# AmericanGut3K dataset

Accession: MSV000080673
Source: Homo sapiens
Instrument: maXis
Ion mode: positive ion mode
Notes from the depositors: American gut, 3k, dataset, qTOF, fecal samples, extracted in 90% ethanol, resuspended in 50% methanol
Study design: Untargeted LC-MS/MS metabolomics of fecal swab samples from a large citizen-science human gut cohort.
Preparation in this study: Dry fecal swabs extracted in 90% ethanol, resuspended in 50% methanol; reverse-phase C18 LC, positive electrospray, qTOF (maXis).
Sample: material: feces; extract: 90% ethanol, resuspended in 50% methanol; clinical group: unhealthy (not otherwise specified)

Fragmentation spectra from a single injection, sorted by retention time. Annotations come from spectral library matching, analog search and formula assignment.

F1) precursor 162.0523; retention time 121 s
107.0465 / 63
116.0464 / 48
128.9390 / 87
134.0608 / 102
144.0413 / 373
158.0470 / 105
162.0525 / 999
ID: Ion C7H9NNaO2+, likely [M+Na]+ of C7H9NO2; structure open. Confidence 0.96.
Structure candidates for C7H9NO2 [M+Na]+, most likely first: 21% Ethyl 1H-pyrrole-2-carboxylate, CCOC(=O)c1ccc[nH]1; 79% something else
Fragment ions: 162.0525: C7H9NNaO2+ precursor; 144.0413: C7H7NNaO+; 116.0464: C6H7NNa+; 107.0465: C5H8NaO+

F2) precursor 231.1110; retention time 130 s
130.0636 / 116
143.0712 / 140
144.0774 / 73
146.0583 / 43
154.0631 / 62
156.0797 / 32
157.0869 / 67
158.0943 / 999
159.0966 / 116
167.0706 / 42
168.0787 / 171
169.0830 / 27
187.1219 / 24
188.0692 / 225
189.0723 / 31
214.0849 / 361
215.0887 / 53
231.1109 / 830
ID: [M+H]+, C13H14N2O2, CC1NC(C(=O)O)Cc2c1[nH]c1ccccc21, Tetrahydroharman-3-carboxylic acid [level 2]. Belongs to Alkaloids and derivatives > Harmala alkaloids.
Fragment ions: 231.1109: C13H15N2O2+ precursor; 214.0849: C13H12NO2+; 188.0692: C11H10NO2+

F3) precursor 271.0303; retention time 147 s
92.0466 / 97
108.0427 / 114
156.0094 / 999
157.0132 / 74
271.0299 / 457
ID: Putatively sulfamethizole (C9H10N4O2S2, [M+H]+): Cc1nnc(NS(=O)(=O)c2ccc(N)cc2)s1. Belongs to Benzene and substituted derivatives.
Fragment ions: 271.0299: C9H11N4O2S2+ precursor; 156.0094: C4H4N4OS+•; 108.0427: C4H4N4+•

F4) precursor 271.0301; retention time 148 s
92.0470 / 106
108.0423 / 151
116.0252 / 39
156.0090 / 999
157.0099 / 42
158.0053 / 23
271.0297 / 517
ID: [M+H]+, C9H10N4O2S2, Cc1nnc(NS(=O)(=O)c2ccc(N)cc2)s1, sulfamethizole [level 2]. (Benzene and substituted derivatives).
Fragment ions: 271.0297: C9H11N4O2S2+ precursor; 156.0090: C4H4N4OS+•; 108.0423: C4H4N4+•

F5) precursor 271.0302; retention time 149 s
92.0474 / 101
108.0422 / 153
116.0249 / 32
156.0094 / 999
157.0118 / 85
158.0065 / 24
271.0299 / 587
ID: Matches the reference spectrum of sulfamethizole. Formula C9H10N4O2S2, ion [M+H]+, structure Cc1nnc(NS(=O)(=O)c2ccc(N)cc2)s1. Class: Benzene and substituted derivatives.
Fragment ions: 271.0299: C9H11N4O2S2+ precursor; 156.0094: C4H4N4OS+•; 108.0422: C4H4N4+•

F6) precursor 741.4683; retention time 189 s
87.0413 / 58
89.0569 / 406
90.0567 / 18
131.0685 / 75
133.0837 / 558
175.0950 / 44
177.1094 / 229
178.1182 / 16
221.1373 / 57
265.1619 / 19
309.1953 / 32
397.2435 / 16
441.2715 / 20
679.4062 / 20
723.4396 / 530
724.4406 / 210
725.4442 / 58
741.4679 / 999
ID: No annotation.

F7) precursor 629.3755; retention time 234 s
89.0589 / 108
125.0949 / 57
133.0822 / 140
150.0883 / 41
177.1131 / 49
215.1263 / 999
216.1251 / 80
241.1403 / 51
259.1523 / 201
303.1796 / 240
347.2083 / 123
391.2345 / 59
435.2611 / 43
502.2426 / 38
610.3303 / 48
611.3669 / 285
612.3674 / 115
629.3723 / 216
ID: Ion C29H57O14+, likely [M+H]+ of C29H56O14; structure open. Confidence 0.95.
Structure candidates for C29H56O14 [M+H]+, most likely first: 20% O=C(O)CCCCCCCC(=O)OCCOCCOCCOCCOCCOCCOCCOCCOCCOCCO (in silico); 80% something else
Fragment ions: 629.3723: C29H57O14+ precursor; 303.1796: C15H27O6+; 259.1523: C13H23O5+; 215.1263: C11H19O4+; 125.0949: C8H13O+; 89.0589: C4H9O2+

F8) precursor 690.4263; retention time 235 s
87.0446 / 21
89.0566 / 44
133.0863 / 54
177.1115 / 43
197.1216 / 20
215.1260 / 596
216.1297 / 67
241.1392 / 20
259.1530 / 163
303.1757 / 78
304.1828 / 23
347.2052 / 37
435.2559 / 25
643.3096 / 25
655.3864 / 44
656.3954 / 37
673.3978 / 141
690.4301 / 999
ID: Ion C31H64NO15+, likely [M+NH4]+ of C31H60O15; structure open. Confidence 0.93.
Structure candidates for C31H60O15 [M+NH4]+, most likely first: 19% O=C(O)CCCCCCCC(=O)OCCOCCOCCOCCOCCOCCOCCOCCOCCOCCOCCO (in silico); 81% something else
Fragment ions: 690.4301: C31H64NO15+ precursor; 673.3978: C31H61O15+; 655.3864: C31H59O14+; 347.2052: C17H31O7+; 303.1757: C22H23O+; 259.1530: C13H23O5+; 215.1260: C11H19O4+; 177.1115: C8H17O4+

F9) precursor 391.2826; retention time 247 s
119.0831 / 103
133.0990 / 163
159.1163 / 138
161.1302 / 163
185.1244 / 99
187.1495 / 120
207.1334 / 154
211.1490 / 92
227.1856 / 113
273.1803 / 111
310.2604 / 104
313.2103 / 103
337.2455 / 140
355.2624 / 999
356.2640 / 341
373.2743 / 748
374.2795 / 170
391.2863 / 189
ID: The ion is C24H39O4+. Likely class: Steroids and steroid derivatives. Confidence 0.97.
Fragment ions: 391.2863: C24H39O4+ precursor; 373.2743: C24H37O3+; 355.2624: C24H35O2+; 211.1490: C16H19+; 159.1163: C12H15+

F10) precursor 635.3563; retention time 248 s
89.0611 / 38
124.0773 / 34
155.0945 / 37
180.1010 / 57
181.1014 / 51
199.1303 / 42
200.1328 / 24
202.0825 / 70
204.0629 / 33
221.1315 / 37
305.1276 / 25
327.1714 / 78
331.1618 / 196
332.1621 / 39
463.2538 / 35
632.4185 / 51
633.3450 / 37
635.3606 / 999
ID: No confident match or formula.

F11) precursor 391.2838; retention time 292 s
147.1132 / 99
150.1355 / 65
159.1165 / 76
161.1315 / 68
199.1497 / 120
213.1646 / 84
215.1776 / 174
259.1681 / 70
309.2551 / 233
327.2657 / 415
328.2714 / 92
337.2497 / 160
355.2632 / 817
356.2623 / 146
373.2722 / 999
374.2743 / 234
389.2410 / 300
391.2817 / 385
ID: The ion is C24H39O4+. Likely class: Steroids and steroid derivatives. Confidence 1.00.
Fragment ions: 391.2817: C24H39O4+ precursor; 373.2722: C24H37O3+; 355.2632: C24H35O2+; 337.2497: C24H33O+; 327.2657: C23H35O+; 309.2551: C23H33+; 259.1681: C17H23O2+; 215.1776: C16H23+; 213.1646: C16H21+; 161.1315: C12H17+; 159.1165: C12H15+

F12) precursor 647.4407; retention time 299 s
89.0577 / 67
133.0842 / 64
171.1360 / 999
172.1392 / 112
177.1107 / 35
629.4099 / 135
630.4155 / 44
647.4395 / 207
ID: Unassigned.
